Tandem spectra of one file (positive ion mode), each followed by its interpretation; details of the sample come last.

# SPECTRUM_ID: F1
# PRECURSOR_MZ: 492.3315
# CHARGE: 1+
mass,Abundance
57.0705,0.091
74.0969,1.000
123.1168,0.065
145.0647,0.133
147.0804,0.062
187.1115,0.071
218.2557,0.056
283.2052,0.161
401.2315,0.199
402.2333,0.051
The ion is C28H46NO6+. RT = 6.8 min.
Annotated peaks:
- m/z 57.0705 C4H9+
- m/z 123.1168 C9H15+
- m/z 145.0647 C10H9O+
- m/z 147.0804 C10H11O+
- m/z 187.1115 C13H15O+
- m/z 283.2052 C20H27O+

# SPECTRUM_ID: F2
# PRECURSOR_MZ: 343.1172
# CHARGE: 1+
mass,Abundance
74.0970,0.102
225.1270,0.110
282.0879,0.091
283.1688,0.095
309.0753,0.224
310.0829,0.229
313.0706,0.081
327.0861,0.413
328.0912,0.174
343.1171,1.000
Ion C19H19O6+, likely [M+H]+ of C19H18O6; structure open. RT = 6.7 min.
Annotated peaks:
- m/z 225.1270 C16H17O+
- m/z 282.0879 C17H14O4+•
- m/z 309.0753 C18H13O5+
- m/z 310.0829 C18H14O5+•
- m/z 313.0706 C17H13O6+
- m/z 327.0861 C18H15O6+
- m/z 343.1171 C19H19O6+ (precursor)
Chance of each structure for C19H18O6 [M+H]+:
- 0.20 zapotin, COc1cccc(OC)c1-c1cc(=O)c2c(OC)c(OC)ccc2o1
- 0.80 other

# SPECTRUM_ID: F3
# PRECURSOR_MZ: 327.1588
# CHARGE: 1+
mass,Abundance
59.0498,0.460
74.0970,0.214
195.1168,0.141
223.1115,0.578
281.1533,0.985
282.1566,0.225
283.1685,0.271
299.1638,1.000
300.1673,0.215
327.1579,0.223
The ion is C20H23O4+. RT = 6.3 min.
Annotated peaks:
- m/z 59.0498 C3H7O+
- m/z 195.1168 C15H15+
- m/z 223.1115 C16H15O+
- m/z 281.1533 C19H21O2+
- m/z 283.1685 C19H23O2+
- m/z 299.1638 C19H23O3+
- m/z 327.1579 C20H23O4+ (precursor)
Chance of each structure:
- 0.32 CC12CCCC3(C)C1=C(OC2=O)C(=O)c1cc(C(C)(C)O)ccc13 as [M+H]+
- 0.06 Cc1c2c3c(cc(=O)c1C)CCC14C(=O)OC(CC1C)C(C2)C34O as [M+H]+
- 0.05 CC1(C(=O)O)CCCC2(C)C1=C(O)C(=O)c1cc(C(C)(C)O)ccc12 as [M+H-H2O]+
- 0.05 Cc1cc(=O)c(C)c2c3c1CC1C4CC(C)C(CC2)(C(=O)O4)C31O as [M+H]+
- 0.52 other

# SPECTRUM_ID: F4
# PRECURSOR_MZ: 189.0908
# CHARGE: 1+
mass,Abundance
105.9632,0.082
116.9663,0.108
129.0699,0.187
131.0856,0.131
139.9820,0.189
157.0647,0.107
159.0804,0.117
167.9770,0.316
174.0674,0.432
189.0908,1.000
The ion is C12H13O2+. RT = 6.8 min.
Annotated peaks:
- m/z 129.0699 C10H9+
- m/z 157.0647 C11H9O+
- m/z 159.0804 C11H11O+
- m/z 174.0674 C11H10O2+•
- m/z 189.0908 C12H13O2+ (precursor)

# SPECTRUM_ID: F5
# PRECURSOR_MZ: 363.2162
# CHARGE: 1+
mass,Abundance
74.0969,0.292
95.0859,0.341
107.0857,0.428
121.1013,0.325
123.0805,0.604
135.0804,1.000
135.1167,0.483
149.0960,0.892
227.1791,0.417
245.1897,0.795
Ion C21H31O5+, likely [M+H]+ of C21H30O5; structure open. RT = 6.9 min.
Annotated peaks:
- m/z 95.0859 C7H11+
- m/z 107.0857 C8H11+
- m/z 123.0805 C8H11O+
- m/z 135.0804 C9H11O+
- m/z 227.1791 C17H23+
- m/z 245.1897 C17H25O+
Chance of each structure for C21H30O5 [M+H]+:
- 0.18 CC1(COC(=O)CCC(=O)O)CCCC2(C)C3CCC(=O)C=C3CCC12
- 0.06 C=CC1CCC23CCC(=O)C2C(C(C)CC3)C(OC(=O)COC(C)=O)C1
- 0.76 other

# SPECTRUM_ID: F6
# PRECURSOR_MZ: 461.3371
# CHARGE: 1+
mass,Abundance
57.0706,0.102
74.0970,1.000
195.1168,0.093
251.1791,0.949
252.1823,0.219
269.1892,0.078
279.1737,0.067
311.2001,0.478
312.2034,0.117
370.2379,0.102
Unknown. RT = 6.4 min

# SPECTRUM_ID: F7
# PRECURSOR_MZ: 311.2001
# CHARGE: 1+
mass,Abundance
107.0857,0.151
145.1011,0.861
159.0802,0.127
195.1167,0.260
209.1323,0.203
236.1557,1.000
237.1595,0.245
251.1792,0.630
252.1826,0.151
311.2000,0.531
The ion is C21H27O2+. RT = 6.8 min.
Annotated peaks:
- m/z 107.0857 C8H11+
- m/z 159.0802 C11H11O+
- m/z 195.1167 C15H15+
- m/z 209.1323 C16H17+
- m/z 236.1557 C18H20+•
- m/z 251.1792 C19H23+
- m/z 311.2000 C21H27O2+ (precursor)
Chance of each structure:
- 0.14 Methyl 7,15-dihydroxydehydroabietate, COC(=O)C1(C)CCCC2(C)c3ccc(C(C)(C)O)cc3C(O)CC12 as [M+H-2H2O]+
- 0.14 COC(=O)C1(C)CCCC2(C)C1=CC(O)c1cc(C(C)C)ccc12 as [M+H-H2O]+
- 0.72 other

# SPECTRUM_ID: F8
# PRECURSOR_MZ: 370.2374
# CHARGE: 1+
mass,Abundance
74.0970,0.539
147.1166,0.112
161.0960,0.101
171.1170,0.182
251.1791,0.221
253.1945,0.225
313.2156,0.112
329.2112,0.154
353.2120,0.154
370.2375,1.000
The ion is C23H32NO3+. RT = 6.6 min.
Annotated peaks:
- m/z 74.0970 C4H12N+
- m/z 161.0960 C11H13O+
- m/z 251.1791 C19H23+
- m/z 253.1945 C19H25+
- m/z 313.2156 C21H29O2+
- m/z 329.2112 C21H29O3+
- m/z 353.2120 C23H29O3+
- m/z 370.2375 C23H32NO3+ (precursor)

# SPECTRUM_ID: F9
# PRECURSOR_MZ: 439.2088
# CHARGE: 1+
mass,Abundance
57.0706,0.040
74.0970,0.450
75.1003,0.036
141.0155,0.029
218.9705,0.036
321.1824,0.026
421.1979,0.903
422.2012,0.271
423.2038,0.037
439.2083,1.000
Ion C24H32NaO6+, likely [M+Na]+ of C24H32O6; structure open. Likely class: Prenol lipids. RT = 6.6 min.
Annotated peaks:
- m/z 57.0706 C4H9+
- m/z 421.1979 C24H30NaO5+
- m/z 439.2083 C24H32NaO6+ (precursor)

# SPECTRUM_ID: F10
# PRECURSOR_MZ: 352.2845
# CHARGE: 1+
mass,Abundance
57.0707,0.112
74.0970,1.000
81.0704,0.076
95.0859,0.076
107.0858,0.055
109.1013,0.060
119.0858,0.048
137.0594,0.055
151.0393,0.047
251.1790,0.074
The ion is C21H38NO3+. RT = 6.5 min.
Annotated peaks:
- m/z 57.0707 C4H9+
- m/z 81.0704 C6H9+
- m/z 95.0859 C7H11+
- m/z 107.0858 C8H11+
- m/z 109.1013 C8H13+
- m/z 119.0858 C9H11+
- m/z 137.0594 C8H9O2+
- m/z 151.0393 C8H7O3+

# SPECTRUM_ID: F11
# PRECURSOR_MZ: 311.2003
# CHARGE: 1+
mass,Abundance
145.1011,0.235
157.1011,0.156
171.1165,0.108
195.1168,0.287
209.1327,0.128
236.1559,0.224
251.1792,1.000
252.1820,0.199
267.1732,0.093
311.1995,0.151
The ion is C21H27O2+. RT = 6.4 min.
Annotated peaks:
- m/z 157.1011 C12H13+
- m/z 195.1168 C15H15+
- m/z 209.1327 C16H17+
- m/z 236.1559 C18H20+•
- m/z 251.1792 C19H23+
- m/z 311.1995 C21H27O2+ (precursor)
Chance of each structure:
- 0.14 Methyl 7,15-dihydroxydehydroabietate, COC(=O)C1(C)CCCC2(C)c3ccc(C(C)(C)O)cc3C(O)CC12 as [M+H-2H2O]+
- 0.14 COC(=O)C1(C)CCCC2(C)C1=CC(O)c1cc(C(C)C)ccc12 as [M+H-H2O]+
- 0.72 other

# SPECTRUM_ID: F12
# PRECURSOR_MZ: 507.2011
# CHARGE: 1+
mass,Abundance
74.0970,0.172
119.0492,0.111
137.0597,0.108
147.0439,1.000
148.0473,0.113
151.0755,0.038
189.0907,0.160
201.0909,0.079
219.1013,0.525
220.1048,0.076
Neutral formula C29H30O8 ([M+H]+); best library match Lariciresinol p-coumarate, SMILES COc1cc(CC2COC(c3ccc(O)c(OC)c3)C2COC(=O)C=Cc2ccc(O)cc2)ccc1O. RT = 6.8 min.
Annotated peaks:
- m/z 119.0492 C8H7O+ (*C=Cc1ccc(O)cc1)
- m/z 137.0597 C8H9O2+ (*Cc1ccc(O)c(OC)c1)
- m/z 147.0439 C9H7O2+ coumaroyl acylium
- m/z 151.0755 C9H11O2+
- m/z 189.0907 C12H13O2+
- m/z 201.0909 C13H13O2+
- m/z 219.1013 C13H15O3+

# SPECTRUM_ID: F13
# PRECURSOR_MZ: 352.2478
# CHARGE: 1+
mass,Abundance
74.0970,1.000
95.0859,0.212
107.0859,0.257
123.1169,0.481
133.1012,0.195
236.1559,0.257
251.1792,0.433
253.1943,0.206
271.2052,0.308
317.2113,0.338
The ion is C20H34NO4+. RT = 6.8 min.
Annotated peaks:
- m/z 95.0859 C7H11+
- m/z 107.0859 C8H11+
- m/z 123.1169 C9H15+
- m/z 236.1559 C18H20+•
- m/z 251.1792 C19H23+
- m/z 253.1943 C19H25+
- m/z 271.2052 C19H27O+
- m/z 317.2113 C20H29O3+

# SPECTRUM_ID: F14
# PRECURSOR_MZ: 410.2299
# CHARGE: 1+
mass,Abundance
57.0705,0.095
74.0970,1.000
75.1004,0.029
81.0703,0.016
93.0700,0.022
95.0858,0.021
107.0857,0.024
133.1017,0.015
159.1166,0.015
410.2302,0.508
The ion is C23H33NNaO4+. Another ion of the same compound would help confirm this. RT = 6.4 min.
Annotated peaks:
- m/z 57.0705 C4H9+
- m/z 74.0970 C4H12N+
- m/z 410.2302 C23H33NNaO4+ (precursor)

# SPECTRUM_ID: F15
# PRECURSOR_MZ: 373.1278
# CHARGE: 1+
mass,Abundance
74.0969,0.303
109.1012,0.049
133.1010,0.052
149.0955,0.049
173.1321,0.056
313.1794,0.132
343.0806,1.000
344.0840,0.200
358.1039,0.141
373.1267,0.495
Ion C20H21O7+, likely [M+H]+ of C20H20O7; structure open. RT = 6.8 min.
Annotated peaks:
- m/z 109.1012 C8H13+
- m/z 343.0806 C18H15O7+
- m/z 358.1039 C19H18O7+•
- m/z 373.1267 C20H21O7+ (precursor)

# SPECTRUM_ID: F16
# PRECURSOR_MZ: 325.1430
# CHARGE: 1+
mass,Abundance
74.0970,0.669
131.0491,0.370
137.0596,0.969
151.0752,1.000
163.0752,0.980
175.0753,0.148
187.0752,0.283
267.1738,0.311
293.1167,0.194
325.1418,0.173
The ion is C20H21O4+. RT = 6.8 min.
Annotated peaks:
- m/z 131.0491 C9H7O+
- m/z 137.0596 C8H9O2+
- m/z 151.0752 C9H11O2+
- m/z 163.0752 C10H11O2+
- m/z 175.0753 C11H11O2+
- m/z 187.0752 C12H11O2+
- m/z 293.1167 C19H17O3+
- m/z 325.1418 C20H21O4+ (precursor)

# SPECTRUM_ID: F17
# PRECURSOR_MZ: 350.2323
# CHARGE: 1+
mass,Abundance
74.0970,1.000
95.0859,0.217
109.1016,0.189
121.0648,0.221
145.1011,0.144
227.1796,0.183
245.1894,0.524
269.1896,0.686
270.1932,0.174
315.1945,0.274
The ion is C20H32NO4+. RT = 7.0 min.
Annotated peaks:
- m/z 95.0859 C7H11+
- m/z 109.1016 C8H13+
- m/z 121.0648 C8H9O+
- m/z 227.1796 C17H23+
- m/z 245.1894 C17H25O+
- m/z 269.1896 C19H25O+

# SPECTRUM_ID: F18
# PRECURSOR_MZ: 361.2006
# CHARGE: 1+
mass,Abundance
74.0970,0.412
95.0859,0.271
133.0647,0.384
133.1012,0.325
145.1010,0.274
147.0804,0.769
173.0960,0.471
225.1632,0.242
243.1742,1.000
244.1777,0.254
Ion C21H29O5+, likely [M+H]+ of C21H28O5; structure open. RT = 6.7 min.
Annotated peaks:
- m/z 95.0859 C7H11+
- m/z 133.0647 C9H9O+
- m/z 147.0804 C10H11O+
- m/z 173.0960 C12H13O+
- m/z 225.1632 C17H21+
- m/z 243.1742 C17H23O+

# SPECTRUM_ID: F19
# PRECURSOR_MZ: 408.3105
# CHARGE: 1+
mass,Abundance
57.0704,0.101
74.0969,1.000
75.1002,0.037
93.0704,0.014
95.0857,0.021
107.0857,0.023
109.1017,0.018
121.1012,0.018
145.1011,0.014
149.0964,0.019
The ion is C24H42NO4+. RT = 6.4 min.
Annotated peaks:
- m/z 57.0704 C4H9+
- m/z 74.0969 C4H12N+

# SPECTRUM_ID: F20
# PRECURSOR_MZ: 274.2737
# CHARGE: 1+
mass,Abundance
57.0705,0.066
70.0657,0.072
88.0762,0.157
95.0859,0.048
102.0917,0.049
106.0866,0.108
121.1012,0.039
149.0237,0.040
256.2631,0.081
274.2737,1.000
The ion is C16H36NO2+. RT = 7.0 min.
Annotated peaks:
- m/z 57.0705 C4H9+
- m/z 95.0859 C7H11+
- m/z 256.2631 C16H34NO+
- m/z 274.2737 C16H36NO2+ (precursor)

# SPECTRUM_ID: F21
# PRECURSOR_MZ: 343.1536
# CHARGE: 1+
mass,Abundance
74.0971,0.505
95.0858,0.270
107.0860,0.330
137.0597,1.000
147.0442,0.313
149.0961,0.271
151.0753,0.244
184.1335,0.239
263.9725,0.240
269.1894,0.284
The ion is C20H23O5+. RT = 6.8 min.
Annotated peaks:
- m/z 95.0858 C7H11+
- m/z 107.0860 C8H11+
- m/z 137.0597 C8H9O2+
- m/z 147.0442 C9H7O2+
- m/z 151.0753 C9H11O2+

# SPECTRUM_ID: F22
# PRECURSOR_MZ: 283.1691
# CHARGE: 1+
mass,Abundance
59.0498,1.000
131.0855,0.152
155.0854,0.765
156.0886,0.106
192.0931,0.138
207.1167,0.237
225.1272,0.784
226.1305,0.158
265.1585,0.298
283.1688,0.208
The ion is C19H23O2+. RT = 6.4 min.
Annotated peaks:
- m/z 59.0498 C3H7O+
- m/z 155.0854 C12H11+
- m/z 192.0931 C15H12+•
- m/z 207.1167 C16H15+
- m/z 225.1272 C16H17O+
- m/z 265.1585 C19H21O+
- m/z 283.1688 C19H23O2+ (precursor)

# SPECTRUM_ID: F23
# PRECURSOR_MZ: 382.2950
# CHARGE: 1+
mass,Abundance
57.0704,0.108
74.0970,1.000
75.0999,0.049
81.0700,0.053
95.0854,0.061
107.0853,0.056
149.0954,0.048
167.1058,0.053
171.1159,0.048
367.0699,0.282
The ion is C22H40NO4+. RT = 6.6 min.
Annotated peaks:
- m/z 57.0704 C4H9+
- m/z 81.0700 C6H9+
- m/z 95.0854 C7H11+
- m/z 107.0853 C8H11+
- m/z 167.1058 C10H15O2+

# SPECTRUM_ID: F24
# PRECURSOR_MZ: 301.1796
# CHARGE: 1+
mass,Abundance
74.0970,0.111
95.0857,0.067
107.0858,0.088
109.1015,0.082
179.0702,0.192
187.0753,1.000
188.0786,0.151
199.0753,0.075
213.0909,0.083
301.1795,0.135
The ion is C19H25O3+. RT = 6.3 min.
Annotated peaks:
- m/z 95.0857 C7H11+
- m/z 107.0858 C8H11+
- m/z 109.1015 C8H13+
- m/z 179.0702 C10H11O3+
- m/z 187.0753 C12H11O2+
- m/z 199.0753 C13H11O2+
- m/z 213.0909 C14H13O2+
- m/z 301.1795 C19H25O3+ (precursor)

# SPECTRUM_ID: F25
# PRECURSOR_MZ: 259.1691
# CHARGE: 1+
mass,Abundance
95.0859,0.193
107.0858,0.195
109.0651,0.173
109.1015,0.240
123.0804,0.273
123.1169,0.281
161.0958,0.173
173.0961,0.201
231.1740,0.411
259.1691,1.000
The ion is C17H23O2+. RT = 7.0 min.
Annotated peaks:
- m/z 95.0859 C7H11+
- m/z 107.0858 C8H11+
- m/z 109.0651 C7H9O+
- m/z 109.1015 C8H13+
- m/z 123.0804 C8H11O+
- m/z 123.1169 C9H15+
- m/z 161.0958 C11H13O+
- m/z 173.0961 C12H13O+
- m/z 231.1740 C16H23O+
- m/z 259.1691 C17H23O2+ (precursor)

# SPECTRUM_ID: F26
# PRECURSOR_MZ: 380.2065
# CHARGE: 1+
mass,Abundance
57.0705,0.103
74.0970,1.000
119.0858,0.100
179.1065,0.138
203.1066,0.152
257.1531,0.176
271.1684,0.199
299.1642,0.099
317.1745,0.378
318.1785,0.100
The ion is C20H30NO6+. RT = 6.6 min.
Annotated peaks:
- m/z 57.0705 C4H9+
- m/z 119.0858 C9H11+
- m/z 179.1065 C11H15O2+
- m/z 203.1066 C13H15O2+
- m/z 257.1531 C17H21O2+
- m/z 271.1684 C18H23O2+
- m/z 299.1642 C19H23O3+
- m/z 317.1745 C19H25O4+

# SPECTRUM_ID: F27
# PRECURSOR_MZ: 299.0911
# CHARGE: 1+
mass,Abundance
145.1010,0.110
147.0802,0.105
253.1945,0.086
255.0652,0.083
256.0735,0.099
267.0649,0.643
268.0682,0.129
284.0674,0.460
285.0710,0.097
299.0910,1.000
Ion C17H15O5+, likely [M+H]+ of C17H14O5; structure open. RT = 6.5 min.
Annotated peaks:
- m/z 147.0802 C10H11O+
- m/z 255.0652 C15H11O4+
- m/z 256.0735 C15H12O4+•
- m/z 267.0649 C16H11O4+
- m/z 284.0674 C16H12O5+•
- m/z 299.0910 C17H15O5+ (precursor)

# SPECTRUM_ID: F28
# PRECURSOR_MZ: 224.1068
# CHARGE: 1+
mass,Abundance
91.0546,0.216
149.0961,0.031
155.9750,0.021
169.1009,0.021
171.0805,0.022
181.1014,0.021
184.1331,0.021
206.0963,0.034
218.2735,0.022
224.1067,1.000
Ion C15H14NO+, likely [M+H]+ of C15H13NO; structure open. RT = 6.8 min.
Annotated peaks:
- m/z 91.0546 C7H7+
- m/z 169.1009 C13H13+
- m/z 171.0805 C12H11O+
- m/z 181.1014 C14H13+
- m/z 206.0963 C15H12N+
- m/z 224.1067 C15H14NO+ (precursor)

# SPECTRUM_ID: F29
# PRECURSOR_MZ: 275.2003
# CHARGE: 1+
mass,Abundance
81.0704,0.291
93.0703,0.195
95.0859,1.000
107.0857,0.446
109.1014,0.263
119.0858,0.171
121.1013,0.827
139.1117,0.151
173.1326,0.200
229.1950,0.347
The ion is C18H27O2+. RT = 6.6 min.
Annotated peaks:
- m/z 81.0704 C6H9+
- m/z 93.0703 C7H9+
- m/z 95.0859 C7H11+
- m/z 107.0857 C8H11+
- m/z 109.1014 C8H13+
- m/z 119.0858 C9H11+
- m/z 139.1117 C9H15O+
- m/z 229.1950 C17H25+

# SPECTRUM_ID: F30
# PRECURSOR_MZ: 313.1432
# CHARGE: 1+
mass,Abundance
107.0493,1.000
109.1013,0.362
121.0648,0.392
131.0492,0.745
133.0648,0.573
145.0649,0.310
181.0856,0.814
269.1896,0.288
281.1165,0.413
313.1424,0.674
The ion is C19H21O4+. RT = 6.4 min.
Annotated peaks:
- m/z 107.0493 C7H7O+
- m/z 109.1013 C8H13+
- m/z 121.0648 C8H9O+
- m/z 131.0492 C9H7O+
- m/z 133.0648 C9H9O+
- m/z 145.0649 C10H9O+
- m/z 181.0856 C10H13O3+
- m/z 281.1165 C18H17O3+
- m/z 313.1424 C19H21O4+ (precursor)

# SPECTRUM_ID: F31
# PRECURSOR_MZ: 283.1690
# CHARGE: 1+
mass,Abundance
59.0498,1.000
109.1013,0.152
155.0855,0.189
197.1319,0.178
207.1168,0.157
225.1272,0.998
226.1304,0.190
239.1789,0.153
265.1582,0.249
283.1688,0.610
The ion is C19H23O2+. RT = 7.0 min.
Annotated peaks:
- m/z 59.0498 C3H7O+
- m/z 109.1013 C8H13+
- m/z 155.0855 C12H11+
- m/z 197.1319 C15H17+
- m/z 207.1168 C16H15+
- m/z 225.1272 C16H17O+
- m/z 239.1789 C18H23+
- m/z 265.1582 C19H21O+
- m/z 283.1688 C19H23O2+ (precursor)

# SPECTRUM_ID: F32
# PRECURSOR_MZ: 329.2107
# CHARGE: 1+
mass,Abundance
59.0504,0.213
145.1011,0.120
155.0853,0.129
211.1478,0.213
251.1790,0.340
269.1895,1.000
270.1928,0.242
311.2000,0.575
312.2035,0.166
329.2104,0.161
Level 3: related to the [M+H-H2O]+ ion of 9-hydroxy-7-(2-hydroxypropan-2-yl)-1,4a-dimethyl-2,3,4,9,10,10a-hexahydrophenanthrene-1-carboxylic acid, CC(C)(O)c1ccc2c(c1)C(O)CC1C(C)(C(=O)O)CCCC21C, with +CH2 (+14.0157 Da). Ion formula C21H29O3+. The formula is firmer than the structure. RT = 6.8 min.
Annotated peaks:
- m/z 155.0853 C12H11+
- m/z 211.1478 C16H19+
- m/z 251.1790 C19H23+
- m/z 269.1895 C19H25O+
- m/z 311.2000 C21H27O2+
- m/z 329.2104 C21H29O3+ (precursor)

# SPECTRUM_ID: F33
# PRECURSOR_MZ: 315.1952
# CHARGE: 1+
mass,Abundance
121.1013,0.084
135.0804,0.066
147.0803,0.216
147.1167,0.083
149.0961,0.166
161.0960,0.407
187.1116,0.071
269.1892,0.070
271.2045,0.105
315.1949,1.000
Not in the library, but it fragments like 9-hydroxy-1,4a-dimethyl-7-propan-2-yl-2,3,4,9,10,10a-hexahydrophenanthrene-1-carboxylic acid (CC(C)c1ccc2c(c1)C(O)CC1C(C)(C(=O)O)CCCC21C) offset by -2.0157 = -H2. So [M+H]+ of C20H26O3. Treat the relationship as a lead only. RT = 6.8 min.
Annotated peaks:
- m/z 147.0803 C10H11O+
- m/z 161.0960 C11H13O+
- m/z 187.1116 C13H15O+
- m/z 269.1892 C19H25O+
- m/z 315.1949 C20H27O3+ (precursor)

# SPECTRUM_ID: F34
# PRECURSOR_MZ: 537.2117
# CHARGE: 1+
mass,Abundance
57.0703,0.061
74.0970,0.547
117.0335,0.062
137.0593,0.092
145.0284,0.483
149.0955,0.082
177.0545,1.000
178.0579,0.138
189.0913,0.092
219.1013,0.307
The ion is C30H33O9+. RT = 6.9 min.
Annotated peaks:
- m/z 57.0703 C4H9+
- m/z 117.0335 C8H5O+
- m/z 137.0593 C8H9O2+
- m/z 145.0284 C9H5O2+
- m/z 177.0545 C10H9O3+
- m/z 189.0913 C12H13O2+
- m/z 219.1013 C13H15O3+

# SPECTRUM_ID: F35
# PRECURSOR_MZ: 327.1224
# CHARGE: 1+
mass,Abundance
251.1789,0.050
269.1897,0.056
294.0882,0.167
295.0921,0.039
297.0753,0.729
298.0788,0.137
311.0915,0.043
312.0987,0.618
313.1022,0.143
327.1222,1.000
The ion is C19H19O5+. RT = 6.7 min.
Annotated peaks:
- m/z 294.0882 C18H14O4+•
- m/z 297.0753 C17H13O5+
- m/z 311.0915 C18H15O5+
- m/z 312.0987 C18H16O5+•
- m/z 327.1222 C19H19O5+ (precursor)

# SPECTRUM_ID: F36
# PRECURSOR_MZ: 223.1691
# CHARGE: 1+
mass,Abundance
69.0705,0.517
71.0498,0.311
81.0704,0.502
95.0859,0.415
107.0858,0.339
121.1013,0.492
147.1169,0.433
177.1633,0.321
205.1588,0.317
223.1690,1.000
The ion is C14H23O2+. RT = 6.9 min.
Annotated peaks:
- m/z 69.0705 C5H9+
- m/z 71.0498 C4H7O+
- m/z 81.0704 C6H9+
- m/z 95.0859 C7H11+
- m/z 107.0858 C8H11+
- m/z 177.1633 C13H21+
- m/z 205.1588 C14H21O+
- m/z 223.1690 C14H23O2+ (precursor)

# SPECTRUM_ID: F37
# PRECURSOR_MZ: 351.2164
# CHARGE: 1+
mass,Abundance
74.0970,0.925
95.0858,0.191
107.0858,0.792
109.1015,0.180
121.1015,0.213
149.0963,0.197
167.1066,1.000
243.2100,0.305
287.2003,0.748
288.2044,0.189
Ion C20H31O5+, likely [M+H]+ of C20H30O5; structure open. RT = 6.7 min.
Annotated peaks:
- m/z 95.0858 C7H11+
- m/z 107.0858 C8H11+
- m/z 109.1015 C8H13+
- m/z 167.1066 C10H15O2+
- m/z 243.2100 C18H27+
- m/z 287.2003 C19H27O2+

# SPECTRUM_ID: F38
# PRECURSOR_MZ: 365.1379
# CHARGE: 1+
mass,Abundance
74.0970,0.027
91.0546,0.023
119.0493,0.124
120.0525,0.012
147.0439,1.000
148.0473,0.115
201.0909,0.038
Best ion formula, uncertain: C22H21O5+. RT = 6.8 min.
Annotated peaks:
- m/z 119.0493 C8H7O+
- m/z 147.0439 C9H7O2+

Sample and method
Source given for the study: environmental samples
Acquired on: Q Exactive HF
Study design: Non-targeted LC-MS/MS profiling of the soil metabolome from a forest, sampled. The runs are soil samples with blanks and pooled QC; no treatment groups are defined.
Preparation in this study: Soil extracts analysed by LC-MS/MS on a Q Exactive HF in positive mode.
Method: positive mode LC-MS/MS, Q Exactive HF
Material: forest soil
Setting: forest
Dataset: Tuebingen Forest Soil Meta-Metabolome
